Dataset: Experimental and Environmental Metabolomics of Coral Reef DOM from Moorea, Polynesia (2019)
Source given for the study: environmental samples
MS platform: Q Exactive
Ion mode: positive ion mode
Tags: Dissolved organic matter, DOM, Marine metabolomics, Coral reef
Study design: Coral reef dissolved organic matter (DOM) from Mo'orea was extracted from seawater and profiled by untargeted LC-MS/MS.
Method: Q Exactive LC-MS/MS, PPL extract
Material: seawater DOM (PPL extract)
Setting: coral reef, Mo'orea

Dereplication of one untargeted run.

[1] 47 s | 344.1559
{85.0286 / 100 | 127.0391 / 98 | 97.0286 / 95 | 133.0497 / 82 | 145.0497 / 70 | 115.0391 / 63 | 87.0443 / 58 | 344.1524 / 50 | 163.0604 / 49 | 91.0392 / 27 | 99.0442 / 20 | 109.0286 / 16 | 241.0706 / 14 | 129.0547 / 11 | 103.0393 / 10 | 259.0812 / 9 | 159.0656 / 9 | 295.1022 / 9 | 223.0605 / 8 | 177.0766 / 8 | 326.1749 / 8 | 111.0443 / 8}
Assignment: Ion C12H26NO10+, likely [M+NH4]+ of C12H22O10; structure open. Class: Organooxygen compounds.
Peak formulas, by exact mass: 344.1524 = C12H26NO10+ precursor; 295.1022 = C11H19O9+ (loss of CH7NO); 259.0812 = C11H15O7+ (loss of CH11NO3); 241.0706 = C11H13O6+ (loss of CH13NO4); 177.0766 = C7H13O5+ (loss of C5H13NO5); 163.0604 = C6H11O5+ (loss of C6H15NO5); 159.0656 = C7H11O4+ (loss of C5H15NO6); 145.0497 = C6H9O4+ (loss of C6H17NO6); 133.0497 = C5H9O4+; 129.0547 = C6H9O3+; 127.0391 = C6H7O3+; 115.0391 = C5H7O3+; 111.0443 = C6H7O2+; 109.0286 = C6H5O2+; 103.0393 = C4H7O3+; 99.0442 = C5H7O2+; 97.0286 = C5H5O2+; 91.0392 = C3H7O3+; 87.0443 = C4H7O2+; 85.0286 = C4H5O2+

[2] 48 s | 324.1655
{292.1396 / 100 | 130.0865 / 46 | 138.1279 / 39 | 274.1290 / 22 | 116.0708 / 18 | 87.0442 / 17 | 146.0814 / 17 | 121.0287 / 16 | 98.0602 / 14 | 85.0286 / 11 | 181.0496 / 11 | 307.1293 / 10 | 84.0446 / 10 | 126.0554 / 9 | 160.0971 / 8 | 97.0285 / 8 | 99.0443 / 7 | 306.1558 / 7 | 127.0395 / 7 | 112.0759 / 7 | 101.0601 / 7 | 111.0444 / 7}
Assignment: Composition C13H26NO8+; not identified further. Class: Organooxygen compounds.
Peak formulas, by exact mass: 306.1558 = C13H24NO7+ (loss of H2O); 292.1396 = C12H22NO7+ (loss of CH4O); 274.1290 = C12H20NO6+ (loss of CH6O2); 160.0971 = C7H14NO3+ (loss of C6H12O5); 146.0814 = C6H12NO3+ (loss of C7H14O5); 138.1279 = C9H16N+ (loss of C4H10O8); 130.0865 = C6H12NO2+ (loss of C7H14O6); 127.0395 = C6H7O3+ (loss of C7H19NO5); 126.0554 = C6H8NO2+ (loss of C7H18O6); 121.0287 = C7H5O2+; 116.0708 = C5H10NO2+; 112.0759 = C6H10NO+; 111.0444 = C6H7O2+; 101.0601 = C5H9O2+; 99.0443 = C5H7O2+; 98.0602 = C5H8NO+; 97.0285 = C5H5O2+; 87.0442 = C4H7O2+; 85.0286 = C4H5O2+; 84.0446 = C4H6NO+

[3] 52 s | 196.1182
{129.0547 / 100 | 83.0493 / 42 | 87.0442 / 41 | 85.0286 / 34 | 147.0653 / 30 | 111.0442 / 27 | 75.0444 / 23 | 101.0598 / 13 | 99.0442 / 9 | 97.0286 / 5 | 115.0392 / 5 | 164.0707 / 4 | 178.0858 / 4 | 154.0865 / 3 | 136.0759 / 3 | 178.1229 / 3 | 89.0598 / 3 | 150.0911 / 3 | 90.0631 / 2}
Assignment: Composition C7H18NO5+; not identified further. Class: Organooxygen compounds.
Peak formulas, by exact mass: 147.0653 = C6H11O4+ (loss of CH7NO); 129.0547 = C6H9O3+ (loss of CH9NO2); 115.0392 = C5H7O3+ (loss of C2H11NO2); 111.0442 = C6H7O2+ (loss of CH11NO3); 101.0598 = C5H9O2+ (loss of C2H9NO3); 99.0442 = C5H7O2+ (loss of C2H11NO3); 97.0286 = C5H5O2+ (loss of C2H13NO3); 87.0442 = C4H7O2+ (loss of C3H11NO3); 85.0286 = C4H5O2+ (loss of C3H13NO3); 83.0493 = C5H7O+ (loss of C2H11NO4); 75.0444 = C3H7O2+ (loss of C4H11NO3)

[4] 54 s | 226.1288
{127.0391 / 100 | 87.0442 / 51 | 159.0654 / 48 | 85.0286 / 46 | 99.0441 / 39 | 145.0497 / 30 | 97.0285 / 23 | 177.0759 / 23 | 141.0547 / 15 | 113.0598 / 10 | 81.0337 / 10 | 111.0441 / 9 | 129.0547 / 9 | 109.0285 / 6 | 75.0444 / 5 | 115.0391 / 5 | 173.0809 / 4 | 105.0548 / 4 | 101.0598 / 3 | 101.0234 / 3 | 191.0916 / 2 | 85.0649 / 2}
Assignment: Ion C8H20NO6+, likely [M+NH4]+ of C8H16O6; structure open. Class: Organooxygen compounds.
Peak formulas, by exact mass: 177.0759 = C7H13O5+ (loss of CH7NO); 173.0809 = C8H13O4+ (loss of 2 H2O + NH3); 159.0654 = C7H11O4+ (loss of CH9NO2); 145.0497 = C6H9O4+ (loss of C2H11NO2); 141.0547 = C7H9O3+ (loss of CH11NO3); 129.0547 = C6H9O3+ (loss of C2H11NO3); 127.0391 = C6H7O3+ (loss of C2H13NO3); 115.0391 = C5H7O3+ (loss of C3H13NO3); 113.0598 = C6H9O2+ (loss of C2H11NO4); 111.0441 = C6H7O2+ (loss of C2H13NO4); 109.0285 = C6H5O2+ (loss of C2H15NO4); 99.0441 = C5H7O2+ (loss of C3H13NO4); 97.0285 = C5H5O2+ (loss of C3H15NO4); 87.0442 = C4H7O2+ (loss of C4H13NO4); 85.0286 = C4H5O2+ (loss of C4H15NO4); 81.0337 = C5H5O+ (loss of C3H15NO5); 75.0444 = C3H7O2+ (loss of C5H13NO4)

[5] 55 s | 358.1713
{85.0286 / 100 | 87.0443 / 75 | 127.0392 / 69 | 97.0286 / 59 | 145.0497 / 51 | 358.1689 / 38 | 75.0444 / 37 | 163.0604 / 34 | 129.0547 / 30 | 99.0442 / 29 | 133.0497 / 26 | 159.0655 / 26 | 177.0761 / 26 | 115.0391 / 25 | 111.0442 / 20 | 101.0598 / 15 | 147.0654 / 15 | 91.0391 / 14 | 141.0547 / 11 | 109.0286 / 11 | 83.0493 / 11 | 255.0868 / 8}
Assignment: Ion C13H28NO10+, likely [M+NH4]+ of C13H24O10; structure open. Class: Organooxygen compounds.
Peak formulas, by exact mass: 358.1689 = C13H28NO10+ precursor; 255.0868 = C12H15O6+ (loss of CH13NO4); 177.0761 = C7H13O5+ (loss of C6H15NO5); 163.0604 = C6H11O5+ (loss of C7H17NO5); 159.0655 = C7H11O4+ (loss of C6H17NO6); 147.0654 = C6H11O4+; 145.0497 = C6H9O4+; 141.0547 = C7H9O3+; 133.0497 = C5H9O4+; 129.0547 = C6H9O3+; 127.0392 = C6H7O3+; 115.0391 = C5H7O3+; 111.0442 = C6H7O2+; 109.0286 = C6H5O2+; 101.0598 = C5H9O2+; 99.0442 = C5H7O2+; 97.0286 = C5H5O2+; 91.0391 = C3H7O3+; 87.0443 = C4H7O2+; 85.0286 = C4H5O2+; 83.0493 = C5H7O+; 75.0444 = C3H7O2+

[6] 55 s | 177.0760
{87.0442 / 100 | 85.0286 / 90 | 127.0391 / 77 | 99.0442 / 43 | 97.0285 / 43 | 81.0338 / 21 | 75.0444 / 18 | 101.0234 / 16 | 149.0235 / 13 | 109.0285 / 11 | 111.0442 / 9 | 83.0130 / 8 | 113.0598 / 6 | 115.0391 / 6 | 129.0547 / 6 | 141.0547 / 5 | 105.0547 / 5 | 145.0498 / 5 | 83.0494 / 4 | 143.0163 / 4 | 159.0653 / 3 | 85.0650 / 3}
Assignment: Composition C7H13O5+; not identified further. May be an in-source fragment.
Peak formulas, by exact mass: 145.0498 = C6H9O4+ (loss of CH4O); 141.0547 = C7H9O3+ (loss of 2 H2O); 129.0547 = C6H9O3+ (loss of CH4O2); 127.0391 = C6H7O3+ (loss of CH6O2); 115.0391 = C5H7O3+ (loss of C2H6O2); 113.0598 = C6H9O2+ (loss of CH2O2 + H2O); 111.0442 = C6H7O2+ (loss of CH6O3); 109.0285 = C6H5O2+ (loss of CH8O3); 105.0547 = C4H9O3+ (loss of C3H4O2); 101.0234 = C4H5O3+ (loss of C3H8O2); 99.0442 = C5H7O2+ (loss of C2H6O3); 97.0285 = C5H5O2+ (loss of C2H8O3); 87.0442 = C4H7O2+ (loss of C3H6O3); 85.0286 = C4H5O2+ (loss of C3H8O3); 83.0494 = C5H7O+ (loss of C2H6O4); 83.0130 = C4H3O2+ (loss of C3H10O3); 81.0338 = C5H5O+ (loss of C2H8O4); 75.0444 = C3H7O2+ (loss of C4H6O3)

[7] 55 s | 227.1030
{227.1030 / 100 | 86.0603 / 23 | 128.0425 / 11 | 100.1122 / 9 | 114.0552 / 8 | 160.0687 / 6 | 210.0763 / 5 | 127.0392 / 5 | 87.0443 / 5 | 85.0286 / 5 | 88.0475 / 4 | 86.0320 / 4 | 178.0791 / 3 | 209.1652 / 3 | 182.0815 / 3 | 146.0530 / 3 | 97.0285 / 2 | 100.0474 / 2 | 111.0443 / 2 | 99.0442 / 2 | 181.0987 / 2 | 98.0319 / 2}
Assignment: Composition C10H15N2O4+; not identified further. Class: Carboxylic acids and derivatives.
Peak formulas, by exact mass: 227.1030 = C10H15N2O4+ precursor; 210.0763 = C10H12NO4+ (loss of NH3); 182.0815 = C9H12NO3+ (loss of CH3NO); 127.0392 = C6H7O3+ (loss of C4H8N2O); 114.0552 = C5H8NO2+ (loss of C5H7NO2); 111.0443 = C6H7O2+ (loss of C4H8N2O2); 99.0442 = C5H7O2+ (loss of C5H8N2O2); 97.0285 = C5H5O2+ (loss of C5H10N2O2); 87.0443 = C4H7O2+ (loss of C6H8N2O2); 86.0603 = C4H8NO+ (loss of C6H7NO3); 85.0286 = C4H5O2+ (loss of C6H10N2O2)
Candidates for C10H14N2O4 [M+H]+, with the chance of each: 6% Carbidopa, CC(Cc1ccc(O)c(O)c1)(NN)C(=O)O; 4% Porphobilinogen, NCc1[nH]cc(CCC(=O)O)c1CC(=O)O; 90% none of these

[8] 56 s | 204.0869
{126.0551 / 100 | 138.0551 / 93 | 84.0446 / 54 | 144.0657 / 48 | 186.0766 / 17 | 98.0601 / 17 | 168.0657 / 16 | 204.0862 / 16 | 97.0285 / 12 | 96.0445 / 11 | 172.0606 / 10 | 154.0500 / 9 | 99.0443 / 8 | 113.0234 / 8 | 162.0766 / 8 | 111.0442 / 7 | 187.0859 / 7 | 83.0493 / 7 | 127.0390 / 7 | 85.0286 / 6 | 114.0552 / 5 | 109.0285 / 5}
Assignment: Composition C8H14NO5+; not identified further. May be an in-source fragment.
Peak formulas, by exact mass: 204.0862 = C8H14NO5+ precursor; 186.0766 = C8H12NO4+ (loss of H2O); 172.0606 = C7H10NO4+ (loss of CH4O); 168.0657 = C8H10NO3+ (loss of 2 H2O); 162.0766 = C6H12NO4+ (loss of C2H2O); 154.0500 = C7H8NO3+ (loss of CH6O2); 144.0657 = C6H10NO3+ (loss of C2H4O2); 138.0551 = C7H8NO2+ (loss of CH6O3); 127.0390 = C6H7O3+ (loss of C2H7NO2); 126.0551 = C6H8NO2+ (loss of C2H6O3); 114.0552 = C5H8NO2+ (loss of C3H6O3); 113.0234 = C5H5O3+ (loss of C3H9NO2); 111.0442 = C6H7O2+ (loss of C2H7NO3); 109.0285 = C6H5O2+ (loss of C2H9NO3); 99.0443 = C5H7O2+ (loss of C3H7NO3); 98.0601 = C5H8NO+ (loss of C3H6O4); 97.0285 = C5H5O2+ (loss of C3H9NO3); 96.0445 = C5H6NO+ (loss of C3H8O4); 85.0286 = C4H5O2+ (loss of C4H9NO3); 84.0446 = C4H6NO+ (loss of C4H8O4); 83.0493 = C5H7O+ (loss of C3H7NO4)

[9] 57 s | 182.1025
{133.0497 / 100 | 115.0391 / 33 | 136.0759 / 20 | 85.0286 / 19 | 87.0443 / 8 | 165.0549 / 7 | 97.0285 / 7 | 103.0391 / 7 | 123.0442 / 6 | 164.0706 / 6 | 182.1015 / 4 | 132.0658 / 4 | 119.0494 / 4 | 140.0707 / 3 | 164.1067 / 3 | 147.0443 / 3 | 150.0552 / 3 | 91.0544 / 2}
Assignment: Ion C6H16NO5+, likely [M+NH4]+ of C6H12O5; structure open.
Peak formulas, by exact mass: 182.1015 = C6H16NO5+ precursor; 133.0497 = C5H9O4+ (loss of CH7NO); 115.0391 = C5H7O3+ (loss of CH9NO2); 103.0391 = C4H7O3+ (loss of C2H9NO2); 97.0285 = C5H5O2+ (loss of CH11NO3); 87.0443 = C4H7O2+ (loss of C2H9NO3); 85.0286 = C4H5O2+ (loss of C2H11NO3)

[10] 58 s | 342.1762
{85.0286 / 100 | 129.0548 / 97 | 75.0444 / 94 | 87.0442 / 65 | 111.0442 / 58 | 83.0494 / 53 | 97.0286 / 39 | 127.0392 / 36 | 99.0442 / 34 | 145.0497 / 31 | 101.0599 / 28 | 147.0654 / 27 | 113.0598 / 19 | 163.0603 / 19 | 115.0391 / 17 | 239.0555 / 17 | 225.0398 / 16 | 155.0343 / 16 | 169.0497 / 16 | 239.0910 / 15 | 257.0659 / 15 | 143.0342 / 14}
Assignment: Ion C13H28NO9+, likely [M+NH4]+ of C13H24O9; structure open. Class: Organooxygen compounds.
Peak formulas, by exact mass: 239.0910 = C12H15O5+ (loss of CH13NO4); 169.0497 = C8H9O4+ (loss of C5H19NO5); 163.0603 = C6H11O5+ (loss of C7H17NO4); 155.0343 = C7H7O4+ (loss of C6H21NO5); 147.0654 = C6H11O4+ (loss of C7H17NO5); 145.0497 = C6H9O4+ (loss of C7H19NO5); 143.0342 = C6H7O4+ (loss of C7H21NO5); 129.0548 = C6H9O3+; 127.0392 = C6H7O3+; 115.0391 = C5H7O3+; 113.0598 = C6H9O2+; 111.0442 = C6H7O2+; 101.0599 = C5H9O2+; 99.0442 = C5H7O2+; 97.0286 = C5H5O2+; 87.0442 = C4H7O2+; 85.0286 = C4H5O2+; 83.0494 = C5H7O+; 75.0444 = C3H7O2+

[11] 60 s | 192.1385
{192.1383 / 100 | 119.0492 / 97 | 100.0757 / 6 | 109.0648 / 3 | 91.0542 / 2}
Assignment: Composition C12H18NO+; not identified further. Class: Benzene and substituted derivatives.
Peak formulas, by exact mass: 192.1383 = C12H18NO+ precursor; 119.0492 = C8H7O+ (loss of C4H11N); 100.0757 = C5H10NO+ (loss of C7H8)

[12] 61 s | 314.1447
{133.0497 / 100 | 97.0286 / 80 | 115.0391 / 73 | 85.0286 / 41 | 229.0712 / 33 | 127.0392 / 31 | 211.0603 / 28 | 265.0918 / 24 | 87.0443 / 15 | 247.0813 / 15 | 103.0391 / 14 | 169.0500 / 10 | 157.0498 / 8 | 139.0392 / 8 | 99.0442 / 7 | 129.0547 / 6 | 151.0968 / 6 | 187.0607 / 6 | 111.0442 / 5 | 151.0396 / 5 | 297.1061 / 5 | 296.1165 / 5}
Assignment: Ion C11H24NO9+, likely [M+NH4]+ of C11H20O9; structure open. Class: Organooxygen compounds.
Peak formulas, by exact mass: 265.0918 = C10H17O8+ (loss of CH7NO); 247.0813 = C10H15O7+ (loss of CH9NO2); 229.0712 = C10H13O6+ (loss of CH11NO3); 211.0603 = C10H11O5+ (loss of CH13NO4); 187.0607 = C8H11O5+ (loss of C3H13NO4); 169.0500 = C8H9O4+ (loss of C3H15NO5); 157.0498 = C7H9O4+ (loss of C4H15NO5); 151.0968 = C6H15O4+ (loss of C5H9NO5); 151.0396 = C8H7O3+ (loss of C3H17NO6); 139.0392 = C7H7O3+ (loss of C4H17NO6); 133.0497 = C5H9O4+ (loss of C6H15NO5); 129.0547 = C6H9O3+ (loss of C5H15NO6); 127.0392 = C6H7O3+ (loss of C5H17NO6); 115.0391 = C5H7O3+ (loss of C6H17NO6); 111.0442 = C6H7O2+; 103.0391 = C4H7O3+; 99.0442 = C5H7O2+; 97.0286 = C5H5O2+; 87.0443 = C4H7O2+; 85.0286 = C4H5O2+

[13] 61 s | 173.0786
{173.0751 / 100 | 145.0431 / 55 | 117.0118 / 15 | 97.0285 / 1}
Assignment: Not annotated.

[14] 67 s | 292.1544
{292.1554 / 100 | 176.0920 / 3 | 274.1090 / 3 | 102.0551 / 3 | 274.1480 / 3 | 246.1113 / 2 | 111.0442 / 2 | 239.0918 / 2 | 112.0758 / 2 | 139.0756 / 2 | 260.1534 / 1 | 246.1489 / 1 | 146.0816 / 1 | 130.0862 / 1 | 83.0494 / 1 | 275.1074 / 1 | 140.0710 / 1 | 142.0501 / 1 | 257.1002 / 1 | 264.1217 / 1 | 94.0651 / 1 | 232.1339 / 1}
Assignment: Composition C16H22NO4+; not identified further.
Peak formulas, by exact mass: 292.1554 = C16H22NO4+ precursor; 246.1489 = C15H20NO2+ (loss of CH2O2); 232.1339 = C14H18NO2+ (loss of C2H4O2); 176.0920 = C7H14NO4+ (loss of C9H8); 146.0816 = C6H12NO3+ (loss of C10H10O); 142.0501 = C6H8NO3+ (loss of C10H14O); 140.0710 = C7H10NO2+ (loss of C9H12O2); 139.0756 = C8H11O2+ (loss of C8H11NO2); 130.0862 = C6H12NO2+ (loss of C10H10O2); 112.0758 = C6H10NO+ (loss of C10H12O3); 111.0442 = C6H7O2+ (loss of C10H15NO2); 102.0551 = C4H8NO2+ (loss of C12H14O2); 94.0651 = C6H8N+ (loss of C10H14O4); 83.0494 = C5H7O+
Candidates for C16H21NO4 [M+H]+, with the chance of each: 20% 4-cyano-4-(3,4-dimethoxyphenyl)-5-methylhexanoic acid, COc1ccc(C(C#N)(CCC(=O)O)C(C)C)cc1OC; 80% none of these

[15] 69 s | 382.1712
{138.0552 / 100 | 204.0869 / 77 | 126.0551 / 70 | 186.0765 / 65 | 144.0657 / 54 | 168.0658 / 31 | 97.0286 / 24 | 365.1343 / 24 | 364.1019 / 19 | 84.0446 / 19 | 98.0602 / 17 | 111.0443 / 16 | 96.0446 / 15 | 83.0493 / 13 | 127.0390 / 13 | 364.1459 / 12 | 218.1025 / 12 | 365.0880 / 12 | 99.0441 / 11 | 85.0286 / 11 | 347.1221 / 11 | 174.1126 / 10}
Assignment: Ion C15H28NO10+, likely [M+H]+ of C15H27NO10; structure open. Class: Organooxygen compounds.
Peak formulas, by exact mass: 218.1025 = C9H16NO5+ (loss of C6H12O5); 204.0869 = C8H14NO5+ (loss of C7H14O5); 186.0765 = C8H12NO4+ (loss of C7H16O6); 174.1126 = C8H16NO3+; 168.0658 = C8H10NO3+; 144.0657 = C6H10NO3+; 138.0552 = C7H8NO2+; 127.0390 = C6H7O3+; 126.0551 = C6H8NO2+; 111.0443 = C6H7O2+; 99.0441 = C5H7O2+; 98.0602 = C5H8NO+; 97.0286 = C5H5O2+; 96.0446 = C5H6NO+; 85.0286 = C4H5O2+; 84.0446 = C4H6NO+; 83.0493 = C5H7O+

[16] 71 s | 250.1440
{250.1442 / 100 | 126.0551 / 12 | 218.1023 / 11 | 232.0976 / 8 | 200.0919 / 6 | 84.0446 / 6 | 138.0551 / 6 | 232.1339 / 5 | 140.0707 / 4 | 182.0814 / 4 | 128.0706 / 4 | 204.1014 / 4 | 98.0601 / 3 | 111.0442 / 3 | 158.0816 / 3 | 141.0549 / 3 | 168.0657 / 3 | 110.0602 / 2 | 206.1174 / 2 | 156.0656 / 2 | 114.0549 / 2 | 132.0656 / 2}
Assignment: Composition C14H20NO3+; not identified further.
Peak formulas, by exact mass: 250.1442 = C14H20NO3+ precursor; 232.1339 = C14H18NO2+ (loss of H2O); 206.1174 = C12H16NO2+ (loss of C2H4O); 204.1014 = C12H14NO2+ (loss of C2H6O); 182.0814 = C9H12NO3+ (loss of C5H8); 168.0657 = C8H10NO3+ (loss of C6H10); 158.0816 = C7H12NO3+ (loss of C7H8); 156.0656 = C7H10NO3+ (loss of C7H10); 141.0549 = C7H9O3+ (loss of C7H11N); 140.0707 = C7H10NO2+ (loss of C7H10O); 138.0551 = C7H8NO2+ (loss of C7H12O); 132.0656 = C5H10NO3+ (loss of C9H10); 128.0706 = C6H10NO2+ (loss of C8H10O); 126.0551 = C6H8NO2+ (loss of C8H12O); 114.0549 = C5H8NO2+ (loss of C9H12O); 111.0442 = C6H7O2+ (loss of C8H13NO); 110.0602 = C6H8NO+ (loss of C8H12O2); 98.0601 = C5H8NO+ (loss of C9H12O2); 84.0446 = C4H6NO+ (loss of C10H14O2)

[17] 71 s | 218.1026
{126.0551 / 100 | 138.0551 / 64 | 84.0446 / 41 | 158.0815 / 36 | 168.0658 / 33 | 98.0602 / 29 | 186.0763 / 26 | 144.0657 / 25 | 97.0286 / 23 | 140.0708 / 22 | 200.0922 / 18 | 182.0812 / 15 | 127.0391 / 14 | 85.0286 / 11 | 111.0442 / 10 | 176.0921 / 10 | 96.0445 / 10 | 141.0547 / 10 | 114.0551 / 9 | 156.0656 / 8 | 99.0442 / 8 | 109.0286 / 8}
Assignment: Composition C9H16NO5+; not identified further.
Peak formulas, by exact mass: 200.0922 = C9H14NO4+ (loss of H2O); 186.0763 = C8H12NO4+ (loss of CH4O); 182.0812 = C9H12NO3+ (loss of 2 H2O); 176.0921 = C7H14NO4+ (loss of C2H2O); 168.0658 = C8H10NO3+ (loss of CH6O2); 158.0815 = C7H12NO3+ (loss of C2H4O2); 156.0656 = C7H10NO3+ (loss of C2H6O2); 144.0657 = C6H10NO3+ (loss of C3H6O2); 141.0547 = C7H9O3+ (loss of C2H7NO2); 140.0708 = C7H10NO2+ (loss of C2H6O3); 138.0551 = C7H8NO2+ (loss of C2H8O3); 127.0391 = C6H7O3+ (loss of C3H9NO2); 126.0551 = C6H8NO2+ (loss of C3H8O3); 114.0551 = C5H8NO2+ (loss of C4H8O3); 111.0442 = C6H7O2+ (loss of C3H9NO3); 109.0286 = C6H5O2+ (loss of C3H11NO3); 99.0442 = C5H7O2+ (loss of C4H9NO3); 98.0602 = C5H8NO+ (loss of C4H8O4); 97.0286 = C5H5O2+ (loss of C4H11NO3); 96.0445 = C5H6NO+ (loss of C4H10O4); 85.0286 = C4H5O2+ (loss of C5H11NO3); 84.0446 = C4H6NO+ (loss of C5H10O4)

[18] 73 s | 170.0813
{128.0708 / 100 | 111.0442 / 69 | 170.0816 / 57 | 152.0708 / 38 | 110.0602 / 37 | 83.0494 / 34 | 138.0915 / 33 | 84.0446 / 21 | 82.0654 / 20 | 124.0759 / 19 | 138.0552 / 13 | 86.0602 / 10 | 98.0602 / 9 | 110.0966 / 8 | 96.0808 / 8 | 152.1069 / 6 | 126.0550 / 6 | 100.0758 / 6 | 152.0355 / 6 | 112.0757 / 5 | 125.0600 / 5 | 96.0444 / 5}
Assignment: Composition C8H12NO3+; not identified further.
Peak formulas, by exact mass: 170.0816 = C8H12NO3+ precursor; 152.0708 = C8H10NO2+ (loss of H2O); 138.0552 = C7H8NO2+ (loss of CH4O); 128.0708 = C6H10NO2+ (loss of C2H2O); 126.0550 = C6H8NO2+ (loss of C2H4O); 125.0600 = C7H9O2+ (loss of CH3NO); 124.0759 = C7H10NO+ (loss of CH2O2); 112.0757 = C6H10NO+ (loss of C2H2O2); 111.0442 = C6H7O2+ (loss of C2H5NO); 110.0602 = C6H8NO+ (loss of C2H4O2); 100.0758 = C5H10NO+ (loss of C3H2O2); 98.0602 = C5H8NO+ (loss of C3H4O2); 96.0808 = C6H10N+ (loss of C2H2O3); 96.0444 = C5H6NO+ (loss of C3H6O2); 86.0602 = C4H8NO+ (loss of C4H4O2); 84.0446 = C4H6NO+ (loss of C4H6O2); 83.0494 = C5H7O+ (loss of C3H5NO2); 82.0654 = C5H8N+ (loss of C3H4O3)

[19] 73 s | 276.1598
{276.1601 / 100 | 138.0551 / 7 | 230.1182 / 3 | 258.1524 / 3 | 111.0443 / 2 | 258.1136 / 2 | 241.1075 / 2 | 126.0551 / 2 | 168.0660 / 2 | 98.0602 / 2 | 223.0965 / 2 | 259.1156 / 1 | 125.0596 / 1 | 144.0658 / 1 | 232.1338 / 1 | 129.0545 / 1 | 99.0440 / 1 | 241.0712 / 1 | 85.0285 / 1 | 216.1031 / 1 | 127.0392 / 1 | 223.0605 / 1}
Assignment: Composition C16H22NO3+; not identified further.
Peak formulas, by exact mass: 276.1601 = C16H22NO3+ precursor; 232.1338 = C14H18NO2+ (loss of C2H4O); 230.1182 = C14H16NO2+ (loss of C2H6O); 216.1031 = C13H14NO2+ (loss of C3H8O); 168.0660 = C8H10NO3+ (loss of C8H12); 144.0658 = C6H10NO3+ (loss of C10H12); 138.0551 = C7H8NO2+ (loss of C9H14O); 129.0545 = C6H9O3+ (loss of C10H13N); 127.0392 = C6H7O3+ (loss of C10H15N); 126.0551 = C6H8NO2+ (loss of C10H14O); 125.0596 = C7H9O2+ (loss of C9H13NO); 111.0443 = C6H7O2+ (loss of C10H15NO); 99.0440 = C5H7O2+ (loss of C11H15NO); 98.0602 = C5H8NO+ (loss of C11H14O2); 85.0285 = C4H5O2+ (loss of C12H17NO)

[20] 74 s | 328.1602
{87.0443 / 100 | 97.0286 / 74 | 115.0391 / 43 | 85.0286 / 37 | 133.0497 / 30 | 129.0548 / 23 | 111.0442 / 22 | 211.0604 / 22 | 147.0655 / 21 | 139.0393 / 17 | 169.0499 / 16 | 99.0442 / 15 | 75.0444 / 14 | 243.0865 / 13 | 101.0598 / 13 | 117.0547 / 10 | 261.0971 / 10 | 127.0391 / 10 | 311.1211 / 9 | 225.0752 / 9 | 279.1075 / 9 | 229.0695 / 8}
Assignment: Ion C12H26NO9+, likely [M+NH4]+ of C12H22O9; structure open. Class: Organooxygen compounds.
Peak formulas, by exact mass: 279.1075 = C11H19O8+ (loss of CH7NO); 261.0971 = C11H17O7+ (loss of CH9NO2); 243.0865 = C11H15O6+ (loss of CH11NO3); 225.0752 = C11H13O5+ (loss of CH13NO4); 211.0604 = C10H11O5+ (loss of C2H15NO4); 169.0499 = C8H9O4+ (loss of C4H17NO5); 147.0655 = C6H11O4+ (loss of C6H15NO5); 139.0393 = C7H7O3+ (loss of C5H19NO6); 133.0497 = C5H9O4+ (loss of C7H17NO5); 129.0548 = C6H9O3+ (loss of C6H17NO6); 127.0391 = C6H7O3+; 117.0547 = C5H9O3+; 115.0391 = C5H7O3+; 111.0442 = C6H7O2+; 101.0598 = C5H9O2+; 99.0442 = C5H7O2+; 97.0286 = C5H5O2+; 87.0443 = C4H7O2+; 85.0286 = C4H5O2+; 75.0444 = C3H7O2+

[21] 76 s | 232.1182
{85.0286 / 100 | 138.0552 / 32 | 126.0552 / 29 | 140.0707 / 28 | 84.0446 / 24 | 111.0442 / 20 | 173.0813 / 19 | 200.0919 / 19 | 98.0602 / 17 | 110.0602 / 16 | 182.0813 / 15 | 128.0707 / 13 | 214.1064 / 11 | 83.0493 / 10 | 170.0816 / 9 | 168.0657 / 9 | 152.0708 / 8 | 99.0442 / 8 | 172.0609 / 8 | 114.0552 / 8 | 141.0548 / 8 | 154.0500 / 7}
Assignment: Composition C10H18NO5+; not identified further.
Peak formulas, by exact mass: 200.0919 = C9H14NO4+ (loss of CH4O); 182.0813 = C9H12NO3+ (loss of CH6O2); 173.0813 = C8H13O4+ (loss of C2H5NO); 172.0609 = C7H10NO4+ (loss of C3H8O); 170.0816 = C8H12NO3+ (loss of C2H6O2); 168.0657 = C8H10NO3+ (loss of C2H8O2); 154.0500 = C7H8NO3+ (loss of C3H10O2); 152.0708 = C8H10NO2+ (loss of C2H8O3); 141.0548 = C7H9O3+ (loss of C3H9NO2); 140.0707 = C7H10NO2+ (loss of C3H8O3); 138.0552 = C7H8NO2+ (loss of C3H10O3); 128.0707 = C6H10NO2+ (loss of C4H8O3); 126.0552 = C6H8NO2+ (loss of C4H10O3); 114.0552 = C5H8NO2+ (loss of C5H10O3); 111.0442 = C6H7O2+ (loss of C4H11NO3); 110.0602 = C6H8NO+ (loss of C4H10O4); 99.0442 = C5H7O2+ (loss of C5H11NO3); 98.0602 = C5H8NO+ (loss of C5H10O4); 85.0286 = C4H5O2+ (loss of C6H13NO3); 84.0446 = C4H6NO+ (loss of C6H12O4); 83.0493 = C5H7O+ (loss of C5H11NO4)

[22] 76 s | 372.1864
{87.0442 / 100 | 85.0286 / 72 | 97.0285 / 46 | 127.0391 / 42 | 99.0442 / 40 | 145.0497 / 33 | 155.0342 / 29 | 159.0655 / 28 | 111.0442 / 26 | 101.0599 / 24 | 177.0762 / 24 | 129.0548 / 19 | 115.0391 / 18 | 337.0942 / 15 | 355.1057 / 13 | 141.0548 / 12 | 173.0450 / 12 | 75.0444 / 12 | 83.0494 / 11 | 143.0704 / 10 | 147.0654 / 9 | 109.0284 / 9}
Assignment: Ion C14H30NO10+, likely [M+NH4]+ of C14H26O10; structure open. Class: Organooxygen compounds.
Peak formulas, by exact mass: 177.0762 = C7H13O5+ (loss of C7H17NO5); 173.0450 = C7H9O5+ (loss of C7H21NO5); 159.0655 = C7H11O4+; 155.0342 = C7H7O4+; 147.0654 = C6H11O4+; 145.0497 = C6H9O4+; 143.0704 = C7H11O3+; 141.0548 = C7H9O3+; 129.0548 = C6H9O3+; 127.0391 = C6H7O3+; 115.0391 = C5H7O3+; 111.0442 = C6H7O2+; 109.0284 = C6H5O2+; 101.0599 = C5H9O2+; 99.0442 = C5H7O2+; 97.0285 = C5H5O2+; 87.0442 = C4H7O2+; 85.0286 = C4H5O2+; 83.0494 = C5H7O+; 75.0444 = C3H7O2+

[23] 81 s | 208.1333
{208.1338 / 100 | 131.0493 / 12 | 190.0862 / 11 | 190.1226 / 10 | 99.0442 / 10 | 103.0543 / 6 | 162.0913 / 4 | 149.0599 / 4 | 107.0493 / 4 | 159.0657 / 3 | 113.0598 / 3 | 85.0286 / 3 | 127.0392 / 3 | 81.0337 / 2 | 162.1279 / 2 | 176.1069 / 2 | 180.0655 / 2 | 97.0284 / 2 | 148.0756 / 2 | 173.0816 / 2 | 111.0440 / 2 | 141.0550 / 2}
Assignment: Composition C12H18NO2+; not identified further.
Peak formulas, by exact mass: 208.1338 = C12H18NO2+ precursor; 190.1226 = C12H16NO+ (loss of H2O); 176.1069 = C11H14NO+ (loss of CH4O); 162.1279 = C11H16N+ (loss of CH2O2); 162.0913 = C10H12NO+ (loss of C2H6O); 149.0599 = C9H9O2+ (loss of C3H9N); 148.0756 = C9H10NO+ (loss of C3H8O); 131.0493 = C9H7O+ (loss of C3H11NO); 113.0598 = C6H9O2+ (loss of C6H9N); 111.0440 = C6H7O2+ (loss of C6H11N); 107.0493 = C7H7O+ (loss of C5H11NO); 103.0543 = C8H7+ (loss of C4H11NO2); 99.0442 = C5H7O2+ (loss of C7H11N); 97.0284 = C5H5O2+ (loss of C7H13N); 85.0286 = C4H5O2+ (loss of C8H13N); 81.0337 = C5H5O+ (loss of C7H13NO)

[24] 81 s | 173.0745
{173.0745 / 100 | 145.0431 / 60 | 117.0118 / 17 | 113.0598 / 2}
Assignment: Ion C7H13N2OS+, likely [M+H]+ of C7H12N2OS; structure open.
Peak formulas, by exact mass: 173.0745 = C7H13N2OS+ precursor; 145.0431 = C5H9N2OS+ (loss of C2H4); 117.0118 = C3H5N2OS+ (loss of C4H8)

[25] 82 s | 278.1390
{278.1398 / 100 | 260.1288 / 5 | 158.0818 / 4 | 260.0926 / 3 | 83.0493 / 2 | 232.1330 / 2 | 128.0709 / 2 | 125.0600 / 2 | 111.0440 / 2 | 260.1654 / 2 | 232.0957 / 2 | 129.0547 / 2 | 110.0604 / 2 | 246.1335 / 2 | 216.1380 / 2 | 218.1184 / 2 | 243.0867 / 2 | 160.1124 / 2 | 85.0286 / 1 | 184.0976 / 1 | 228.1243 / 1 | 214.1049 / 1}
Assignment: Composition C15H20NO4+; not identified further.
Peak formulas, by exact mass: 278.1398 = C15H20NO4+ precursor; 260.1288 = C15H18NO3+ (loss of H2O); 232.1330 = C14H18NO2+ (loss of CH2O2); 218.1184 = C13H16NO2+ (loss of C2H4O2); 216.1380 = C14H18NO+ (loss of CH2O3); 184.0976 = C9H14NO3+ (loss of C6H6O); 160.1124 = C11H14N+ (loss of C4H6O4); 158.0818 = C7H12NO3+ (loss of C8H8O); 129.0547 = C6H9O3+ (loss of C9H11NO); 128.0709 = C6H10NO2+ (loss of C9H10O2); 125.0600 = C7H9O2+ (loss of C8H11NO2); 111.0440 = C6H7O2+ (loss of C9H13NO2); 110.0604 = C6H8NO+ (loss of C9H12O3); 85.0286 = C4H5O2+ (loss of C11H15NO2); 83.0493 = C5H7O+ (loss of C10H13NO3)
